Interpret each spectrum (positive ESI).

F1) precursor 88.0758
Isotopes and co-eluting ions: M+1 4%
88.0758|57% [C4H10NO+ (precursor)]
86.0066|5%
72.0811|6%
71.0690|3%
71.0496|13% [C4H7O+ (loss of NH3)]
70.0656|100% [C4H8N+ (loss of H2O)]
61.0290|7%
55.0548|2%
53.0393|7% [C4H5+ (loss of H2O + NH3)]
Likely formula C4H9NO ([M+H]+, ion C4H10NO+). Observed at 228 s. CE 30.
Candidates for C4H9NO [M+H]+, with the chance of each: 3-iminobutan-2-ol, CC(=N)C(C)O 13% | 4-iminobutan-2-ol, CC(O)CC=N 8% | 4-iminobutan-1-ol, N=CCCCO 5% | none of these 74%

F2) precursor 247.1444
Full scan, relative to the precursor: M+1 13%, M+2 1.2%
188.0705|100% [C11H10NO2+ (loss of C3H9N)]
146.0600|47% [C9H8NO+]
132.1018|9% [C6H14NO2+]
116.0705|55% [C5H10NO2+]
104.0527|42%
88.0394|8% [C3H6NO2+]
86.0964|10% [C5H12N+]
70.0656|8% [C4H8N+]
60.0814|55% [C3H10N+]
56.0501|16% [C3H6N+]
Ion formula probably C14H19N2O2+. Observed at 227 s. CE 30.

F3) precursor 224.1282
224.1282|100% [C12H18NO3+ (precursor)]
200.9726|10%
177.9566|7%
165.0545|43% [C9H9O3+ (loss of C3H9N)]
155.9747|8%
121.0648|23% [C8H9O+]
93.0699|33% [C7H9+]
79.0545|12% [C6H7+]
60.0813|9% [C3H10N+]
58.0658|11% [C3H8N+]
Composition C12H18NO3+; not identified further. Observed at 234 s. CE 30.
Candidates for C12H18NO3 [M]+, with the chance of each: tyrosine betaine, C[N+](C)(C)C(Cc1ccc(O)cc1)C(=O)O 10% | C[N+](C)(C)CC(OC(=O)O)c1ccccc1 (in silico) 5% | none of these 85%

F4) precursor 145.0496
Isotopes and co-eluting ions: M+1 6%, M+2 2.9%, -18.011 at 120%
145.0513|17%
127.0388|20% [C6H7O3+ (loss of H2O)]
99.0440|100% [C5H7O2+ (loss of CH2O2)]
75.9780|15%
71.0496|55% [C4H7O+ (loss of C2H2O3)]
60.0093|16%
Composition C6H9O4+; not identified further. Observed at 231 s. CE 30.

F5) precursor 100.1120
100.1119|15% [C6H14N+ (precursor)]
88.0042|10%
83.0857|58% [C6H11+ (loss of NH3)]
82.0654|29%
73.0291|10%
72.0812|14% [C4H10N+ (loss of C2H4)]
58.0293|11%
56.0501|100% [C3H6N+ (loss of C3H8)]
55.0549|68% [C4H7+ (loss of C2H7N)]
55.0185|11%
Composition C6H14N+; not identified further. Observed at 234 s. CE 30.

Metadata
Mass spectrometer: Thermo Scientific Q Exactive Plus
Accession: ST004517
